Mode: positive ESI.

{"Title": 1, "Pepmass": 421.2827, "Z": "1+", "MZ": [80.0493, 91.0541, 93.0698, 94.0650, 96.0808, 105.0698, 119.0855, 133.1012, 142.0262, 149.0235, 193.0496, 245.2266, 262.2532, 263.2565], "rel": [5, 3, 4, 28, 4, 3, 5, 5, 6, 4, 3, 3, 100, 30], "annotation": ["C5H6N+", "C7H7+", "C7H9+", "C6H8N+", "C6H10N+", "C8H9+", "C9H11+", "C10H13+", "C2H9NO4P+", "", "", "C18H29+", "C18H32N+", ""]}
Assignment: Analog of Sphingosyl PE (d18:1) (CCCCCCCCCCCCCC=CC(O)C(N)COP(=O)([O-])OCC[NH3+]); mass difference -2.0157, -H2. Formula C20H41N2O5P, [M+H]+. Treat the relationship as a lead only. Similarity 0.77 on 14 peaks. Observed at 12.9 min.

{"Title": 2, "Pepmass": 383.1696, "Z": "1+", "MZ": [59.0489, 143.0311, 149.0233, 167.0348, 189.0540, 207.0650, 249.0756, 253.1068, 263.0905, 267.0862, 293.1381, 307.1175, 325.1454, 365.2159], "rel": [13, 10, 100, 7, 22, 56, 50, 59, 6, 31, 43, 39, 6, 7], "annotation": ["C3H7O+", "", "C8H5O3+", "C8H7O4+", "C11H9O3+", "C11H11O4+", "C13H13O5+", "C13H17O5+", "C14H15O5+", "C13H15O6+", "C16H21O5+ (loss of C3H6O3)", "C16H19O6+ (loss of C3H8O2)", "", ""]}
Assignment: Likely formula C19H26O8 ([M+H]+, ion C19H27O8+). Observed at 13.1 min.

{"Title": 3, "Pepmass": 307.1176, "Z": "1+", "MZ": [149.0234, 151.0754, 167.0338, 189.0547, 221.0808, 229.1225, 247.1304, 249.0758, 261.1849, 267.0865, 307.1172], "rel": [77, 1, 1, 42, 5, 1, 1, 100, 1, 64, 32], "annotation": ["C8H5O3+", "", "", "C11H9O3+", "C12H13O4+ (loss of C4H6O2)", "", "", "C13H13O5+ (loss of C3H6O)", "", "C13H15O6+ (loss of C3H4)", "C16H19O6+ (precursor)"]}
Assignment: Best ion formula, uncertain: C16H19O6+. Observed at 13.2 min.

{"Title": 4, "Pepmass": 369.1907, "Z": "1+", "MZ": [59.0489, 117.0543, 149.0232, 163.0392, 163.0755, 167.0339, 189.0543, 193.0492, 195.1009, 207.0658, 235.0960, 253.1068, 279.1227, 293.1382], "rel": [26, 10, 60, 16, 10, 34, 17, 16, 6, 19, 7, 100, 10, 77], "annotation": ["C3H7O+", "C5H9O3+", "C8H5O3+", "C9H7O3+", "C10H11O2+", "C8H7O4+", "C11H9O3+", "C10H9O4+", "C11H15O3+", "C11H11O4+", "C13H15O4+", "C13H17O5+", "C15H19O5+ (loss of C4H10O2)", "C16H21O5+ (loss of C3H8O2)"]}
Assignment: Best ion formula, uncertain: C19H29O7+. Observed at 13.2 min.

{"Title": 5, "Pepmass": 230.1174, "Z": "1+", "MZ": [72.0442, 157.0649, 185.0598, 230.1184], "rel": [85, 5, 100, 50], "annotation": ["C3H6NO+", "C11H9O+ (loss of C3H7NO)", "C12H9O2+ (loss of C2H7N)", "C14H16NO2+ (precursor)"]}
Assignment: Likely formula C14H15NO2 ([M+H]+, ion C14H16NO2+). Observed at 13.3 min.
Chance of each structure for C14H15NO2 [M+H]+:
  Cc1oc(-c2ccccc2)cc1C(=O)N(C)C (in silico) 0.15
  none of these 0.85

{"Title": 6, "Pepmass": 230.1174, "Z": "1+", "MZ": [72.0442, 157.0648, 185.0599, 230.1182], "rel": [87, 4, 100, 51], "annotation": ["C3H6NO+", "", "C12H9O2+ (loss of C2H7N)", "C14H16NO2+ (precursor)"]}
Assignment: Likely formula C14H15NO2 ([M+H]+, ion C14H16NO2+). Observed at 13.3 min.
Chance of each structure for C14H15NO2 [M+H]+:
  Cc1oc(-c2ccccc2)cc1C(=O)N(C)C (in silico) 0.15
  none of these 0.85

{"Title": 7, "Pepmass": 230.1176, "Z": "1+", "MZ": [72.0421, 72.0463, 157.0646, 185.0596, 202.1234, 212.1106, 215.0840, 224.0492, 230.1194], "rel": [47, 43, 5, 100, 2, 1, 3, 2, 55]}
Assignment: Not annotated. Observed at 13.5 min.

{"Title": 8, "Pepmass": 247.1693, "Z": "1+", "MZ": [81.0697, 105.0698, 131.0856, 143.0856, 155.0856, 157.1012, 159.1169, 169.1012, 183.1169, 199.1482, 201.1639, 211.1482, 229.1587, 247.1686], "rel": [31, 24, 37, 19, 60, 66, 64, 34, 22, 60, 19, 100, 41, 41], "annotation": ["C6H9+", "C8H9+", "C10H11+", "C11H11+", "", "C12H13+ (loss of C4H10O2)", "C12H15+ (loss of C4H8O2)", "C13H13+ (loss of C3H10O2)", "C14H15+ (loss of C2H8O2)", "C15H19+ (loss of CH4O2)", "C15H21+ (loss of CH2O2)", "C16H19+ (loss of 2 H2O)", "C16H21O+ (loss of H2O)", "C16H23O2+ (precursor)"]}
Assignment: The ion is C16H23O2+. Observed at 13.5 min.

{"Title": 9, "Pepmass": 211.1329, "Z": "1+", "MZ": [81.0698, 109.0648, 123.0805, 123.1168, 133.1013, 151.1119, 155.0858, 165.1277, 169.1013, 179.1069, 183.1170, 183.1383, 193.1226, 211.1327], "rel": [4, 9, 49, 8, 6, 100, 4, 6, 4, 21, 4, 3, 3, 6], "annotation": ["", "C7H9O+", "C8H11O+ (loss of C4H8O2)", "C9H15+ (loss of C3H4O3)", "C10H13+ (loss of C2H6O3)", "C10H15O+ (loss of C2H4O2)", "", "C11H17O+ (loss of CH2O2)", "", "C11H15O2+ (loss of CH4O)", "", "", "", "C12H19O3+ (precursor)"]}
Assignment: The ion is C12H19O3+. Observed at 13.6 min.

{"Title": 10, "Pepmass": 520.3272, "Z": "1+", "MZ": [97.0645, 142.0862, 156.1019, 167.1065, 196.1333, 238.1434, 256.1542, 424.2844, 442.2956, 447.2926, 448.2955, 484.3054, 502.3161, 520.3248], "rel": [23, 71, 14, 8, 9, 8, 30, 16, 13, 31, 13, 29, 100, 30], "annotation": ["C6H9O+", "C7H12NO2+", "C8H14NO2+", "C10H15O2+", "C11H18NO2+", "C13H20NO3+", "C13H22NO4+", "C27H38NO3+ (loss of C2H8O4)", "C27H40NO4+ (loss of C2H6O3)", "", "", "C29H42NO5+ (loss of 2 H2O)", "C29H44NO6+ (loss of H2O)", "C29H46NO7+ (precursor)"]}
Assignment: The ion is C29H46NO7+. Observed at 13.6 min.

{"Title": 11, "Pepmass": 366.2848, "Z": "1+", "MZ": [57.0334, 59.0490, 75.0439, 81.0700, 97.0647, 99.0803, 115.0753, 117.0912, 153.0910, 157.1227, 162.0111, 198.0919, 208.0462, 334.2103], "rel": [100, 42, 8, 24, 16, 44, 59, 17, 11, 71, 7, 11, 8, 9], "annotation": ["C3H5O+", "C3H7O+", "C3H7O2+", "C6H9+", "C6H9O+", "C6H11O+", "C6H11O2+", "C6H13O2+", "C9H13O2+", "C9H17O2+", "", "", "", ""]}
Assignment: Likely formula C18H36O6 ([M+NH4]+, ion C18H40NO6+). Observed at 13.6 min.
Chance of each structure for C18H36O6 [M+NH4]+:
  C=CCOCC(C)OCC(C)OCC(C)OCC(C)OCC(C)O 0.38
  C=CCOC(C)COC(C)COC(C)COC(C)COC(C)CO 0.17
  CC1COC(C)COC(C)COC(C)COC(C)COC(C)CO1 0.16
  none of these 0.29

{"Title": 12, "Pepmass": 520.3268, "Z": "1+", "MZ": [84.0808, 97.0647, 142.0865, 156.1022, 167.1068, 196.1334, 256.1548, 424.2846, 442.2962, 447.2931, 448.2970, 484.3064, 502.2578, 502.3170], "rel": [8, 23, 66, 12, 8, 7, 24, 16, 12, 27, 13, 30, 9, 100], "annotation": ["C5H10N+", "C6H9O+", "C7H12NO2+", "C8H14NO2+", "C10H15O2+", "C11H18NO2+", "C13H22NO4+", "C27H38NO3+ (loss of C2H8O4)", "C27H40NO4+ (loss of C2H6O3)", "", "", "C29H42NO5+ (loss of 2 H2O)", "", "C29H44NO6+ (loss of H2O)"]}
Assignment: The ion is C29H46NO7+. Observed at 13.7 min.

{"Title": 13, "Pepmass": 520.3267, "Z": "1+", "MZ": [97.0646, 142.0863, 149.0234, 156.1020, 209.1175, 256.1543, 348.2176, 424.2845, 442.2969, 447.2934, 448.2959, 484.3057, 502.2567, 502.3164], "rel": [24, 71, 10, 15, 7, 29, 8, 14, 11, 21, 12, 31, 8, 100], "annotation": ["C6H9O+", "C7H12NO2+", "C8H5O3+", "C8H14NO2+", "C12H17O3+", "C13H22NO4+", "C20H30NO4+", "C27H38NO3+ (loss of C2H8O4)", "", "", "", "C29H42NO5+ (loss of 2 H2O)", "", "C29H44NO6+ (loss of H2O)"]}
Assignment: The ion is C29H46NO7+. Observed at 13.8 min.

{"Title": 14, "Pepmass": 289.1799, "Z": "1+", "MZ": [85.0283, 125.0597, 133.1012, 145.1013, 151.0755, 165.0912, 171.1172, 177.0913, 187.1483, 191.1068, 213.1277, 271.0761, 271.1696, 289.1800], "rel": [32, 18, 36, 16, 99, 22, 17, 15, 26, 23, 20, 20, 100, 36], "annotation": ["C4H5O2+", "C7H9O2+", "C10H13+", "C11H13+", "C9H11O2+", "C10H13O2+", "C13H15+", "C11H13O2+", "C14H19+", "C12H15O2+ (loss of C6H10O)", "C15H17O+ (loss of C3H8O2)", "", "C18H23O2+ (loss of H2O)", "C18H25O3+ (precursor)"]}
Assignment: The ion is C18H25O3+. Observed at 14.1 min.

{"Title": 15, "Pepmass": 328.2484, "Z": "1+", "MZ": [81.0698, 95.0855, 98.0963, 99.0804, 123.0805, 135.1170, 140.1072, 141.0912, 158.1178, 159.1213, 176.1284, 177.1320, 310.2381, 328.2495], "rel": [3, 5, 4, 5, 6, 6, 40, 7, 100, 6, 73, 4, 10, 4], "annotation": ["", "", "", "", "C8H11O+", "C10H15+", "C8H14NO+", "", "C8H16NO2+", "", "C8H18NO3+", "", "C18H32NO3+ (loss of H2O)", "C18H34NO4+ (precursor)"]}
Assignment: [M+H]+ of C18H33NO4; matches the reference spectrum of CC(C)CC1NC(=O)CCCCCCCC(C)OC(=O)CC1O. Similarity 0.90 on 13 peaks. Observed at 14.5 min.

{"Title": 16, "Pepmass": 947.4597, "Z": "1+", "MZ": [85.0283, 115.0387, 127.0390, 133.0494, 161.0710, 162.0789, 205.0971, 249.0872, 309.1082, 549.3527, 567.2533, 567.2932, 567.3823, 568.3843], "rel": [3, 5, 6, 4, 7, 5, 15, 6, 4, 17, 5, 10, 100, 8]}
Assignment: Unassigned. Observed at 14.5 min.

{"Title": 17, "Pepmass": 289.1799, "Z": "1+", "MZ": [121.1011, 147.0806, 149.0598, 149.0960, 151.0753, 177.0911, 185.0810, 189.1273, 191.1067, 192.1146, 213.1273, 229.1587, 271.1694, 289.1802], "rel": [14, 7, 100, 16, 10, 15, 7, 13, 36, 14, 9, 14, 77, 49], "annotation": ["C9H13+", "C10H11O+", "C9H9O2+", "C10H13O+", "C9H11O2+", "C11H13O2+", "", "C13H17O+", "C12H15O2+ (loss of C6H10O)", "C12H16O2+•", "C15H17O+ (loss of C3H8O2)", "C16H21O+ (loss of C2H4O2)", "C18H23O2+ (loss of H2O)", "C18H25O3+ (precursor)"]}
Assignment: The ion is C18H25O3+. Observed at 14.5 min.

{"Title": 18, "Pepmass": 289.1798, "Z": "1+", "MZ": [121.1013, 149.0600, 149.0962, 151.0756, 177.0914, 187.1121, 189.1277, 191.1070, 192.1147, 213.1277, 229.1590, 271.1698, 272.1730, 289.1806], "rel": [13, 100, 15, 10, 15, 7, 12, 35, 15, 8, 12, 68, 7, 42], "annotation": ["C9H13+", "C9H9O2+", "C10H13O+", "C9H11O2+", "C11H13O2+", "C13H15O+", "C13H17O+", "C12H15O2+ (loss of C6H10O)", "C12H16O2+•", "C15H17O+ (loss of C3H8O2)", "C16H21O+ (loss of C2H4O2)", "C18H23O2+ (loss of H2O)", "", "C18H25O3+ (precursor)"]}
Assignment: The ion is C18H25O3+. Observed at 14.5 min.

{"Title": 19, "Pepmass": 542.3896, "Z": "1+", "MZ": [87.0439, 89.0595, 107.0704, 107.0854, 121.1012, 125.0959, 133.0859, 163.1482, 177.1123, 181.1585, 184.0727, 225.1850, 283.1750, 327.2009], "rel": [3, 100, 6, 5, 3, 4, 87, 16, 15, 9, 3, 21, 3, 5], "annotation": ["", "C4H9O2+", "C4H11O3+", "C8H11+", "", "", "C6H13O3+", "C12H19+", "C8H17O4+", "C12H21O+", "", "C14H25O2+", "", "C14H31O8+"]}
Assignment: Likely formula C26H52O10 ([M+NH4]+, ion C26H56NO10+). Observed at 14.6 min.

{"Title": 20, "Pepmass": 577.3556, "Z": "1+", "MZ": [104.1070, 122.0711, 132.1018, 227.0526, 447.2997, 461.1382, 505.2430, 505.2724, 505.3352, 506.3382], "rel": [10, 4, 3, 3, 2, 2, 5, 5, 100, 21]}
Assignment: Likely formula C27H54O11 ([M+Na]+, ion C27H54NaO11+). This ion alone may not settle the call. Observed at 14.6 min.

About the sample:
Source given for the study: environmental samples
Mass spectrometer: Q Exactive
Preparation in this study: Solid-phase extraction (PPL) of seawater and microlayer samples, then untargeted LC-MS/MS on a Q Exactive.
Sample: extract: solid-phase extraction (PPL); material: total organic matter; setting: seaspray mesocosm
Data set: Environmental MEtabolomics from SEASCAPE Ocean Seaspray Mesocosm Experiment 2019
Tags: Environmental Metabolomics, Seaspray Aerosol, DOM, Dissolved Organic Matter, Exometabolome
